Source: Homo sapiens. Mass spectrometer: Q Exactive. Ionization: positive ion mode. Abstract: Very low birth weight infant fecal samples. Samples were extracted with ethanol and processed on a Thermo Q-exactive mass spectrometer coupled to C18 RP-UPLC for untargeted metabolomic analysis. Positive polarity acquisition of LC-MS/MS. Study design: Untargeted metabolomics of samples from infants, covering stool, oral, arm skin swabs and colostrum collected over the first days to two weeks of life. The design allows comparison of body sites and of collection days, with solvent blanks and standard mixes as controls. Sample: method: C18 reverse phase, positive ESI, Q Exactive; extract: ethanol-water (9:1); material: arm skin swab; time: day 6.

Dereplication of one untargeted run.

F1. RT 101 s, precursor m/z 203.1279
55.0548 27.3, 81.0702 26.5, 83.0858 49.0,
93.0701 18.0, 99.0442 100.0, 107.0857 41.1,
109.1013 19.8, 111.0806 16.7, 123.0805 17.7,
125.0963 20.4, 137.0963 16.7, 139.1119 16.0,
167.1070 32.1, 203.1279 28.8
Main product ions: 99.0442 C5H7O2+, 83.0858 C6H11+. Composition C10H19O4+; not identified further.

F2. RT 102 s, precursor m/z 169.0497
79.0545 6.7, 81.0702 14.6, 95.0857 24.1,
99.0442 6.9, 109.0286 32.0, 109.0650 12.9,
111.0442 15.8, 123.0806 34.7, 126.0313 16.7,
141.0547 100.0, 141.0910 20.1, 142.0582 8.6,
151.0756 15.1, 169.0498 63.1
Assigned ions: 141.0547 C7H9O3+, 109.0286 C6H5O2+. Likely formula C8H8O4 ([M+H]+, ion C8H9O4+).
Structure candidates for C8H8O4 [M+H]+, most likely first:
  2,6-Dimethoxyquinone, COC1=CC(=O)C=C(OC)C1=O, p=18%
  2,5-Dimethoxy-1,4-benzoquinone, COC1=CC(=O)C(OC)=CC1=O, p=14%
  4,5-dimethoxycyclohexa-3,5-diene-1,2-dione, COC1=CC(=O)C(=O)C=C1OC, p=5%
  3,5-dimethoxycyclohexa-3,5-diene-1,2-dione, COC1=CC(=O)C(=O)C(OC)=C1, p=4%
  not listed, p=59%

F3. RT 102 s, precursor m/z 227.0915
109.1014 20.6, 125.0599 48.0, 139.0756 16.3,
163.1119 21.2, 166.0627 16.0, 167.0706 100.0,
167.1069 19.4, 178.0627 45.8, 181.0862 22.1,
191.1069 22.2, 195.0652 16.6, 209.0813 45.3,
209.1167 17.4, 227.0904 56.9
Fragment formulas: 209.0813 C11H13O4+, 167.0706 C9H11O3+, 125.0599 C7H9O2+. Likely formula C11H14O5 ([M+H]+, ion C11H15O5+).

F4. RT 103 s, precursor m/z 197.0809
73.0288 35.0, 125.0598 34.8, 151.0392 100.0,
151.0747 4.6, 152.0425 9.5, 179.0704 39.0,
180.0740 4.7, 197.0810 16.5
Main product ions: 179.0704 C10H11O3+, 151.0747 C9H11O2+, 151.0392 C8H7O3+, 125.0598 C7H9O2+, 73.0288 C3H5O2+. Composition C10H13O4+; not identified further.

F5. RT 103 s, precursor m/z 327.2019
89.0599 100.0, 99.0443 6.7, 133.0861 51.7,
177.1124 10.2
Main product ions: 177.1124 C8H17O4+, 133.0861 C6H13O3+, 99.0443 C5H7O2+, 89.0599 C4H9O2+. Best structure, with high confidence: heptaethylene glycol, OCCOCCOCCOCCOCCOCCOCCO (C14H30O8, [M+H]+). Likely class: Organooxygen compounds.
Structure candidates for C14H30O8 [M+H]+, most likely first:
  heptaethylene glycol, OCCOCCOCCOCCOCCOCCOCCO, p=95%
  not listed, p=5%

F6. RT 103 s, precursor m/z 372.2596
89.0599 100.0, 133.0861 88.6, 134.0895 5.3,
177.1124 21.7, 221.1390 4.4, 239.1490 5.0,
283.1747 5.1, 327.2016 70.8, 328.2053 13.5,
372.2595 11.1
Main product ions: 133.0861 C6H13O3+, 89.0599 C4H9O2+. Likely formula C16H34O8 ([M+NH4]+, ion C16H38NO8+). Likely class: Organooxygen compounds.
Structure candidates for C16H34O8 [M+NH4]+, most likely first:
  CCOCCOCCOCCOCCOCCOCCOCCO, p=20%
  not listed, p=80%

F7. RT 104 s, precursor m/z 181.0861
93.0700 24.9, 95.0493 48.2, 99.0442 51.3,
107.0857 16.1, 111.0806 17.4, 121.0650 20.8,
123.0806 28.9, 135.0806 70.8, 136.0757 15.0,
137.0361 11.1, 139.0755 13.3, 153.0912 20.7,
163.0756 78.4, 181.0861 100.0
Peaks explained: 163.0756 C10H11O2+, 135.0806 C9H11O+, 99.0442 C5H7O2+. Composition C10H13O3+; not identified further.

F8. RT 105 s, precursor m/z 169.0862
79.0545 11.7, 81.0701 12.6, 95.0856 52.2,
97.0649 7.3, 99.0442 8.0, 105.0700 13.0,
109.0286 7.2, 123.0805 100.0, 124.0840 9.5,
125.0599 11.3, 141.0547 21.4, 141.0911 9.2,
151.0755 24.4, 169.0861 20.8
Main product ions: 123.0805 C8H11O+, 95.0856 C7H11+. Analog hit: Terrein | CCCC1CC(=O)C(=O)C1=O | [M+H]+ | delta +14.0157 | +CH2. (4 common, 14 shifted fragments) That gives C9H12O3 ([M+H]+). Treat the relationship as a lead only.
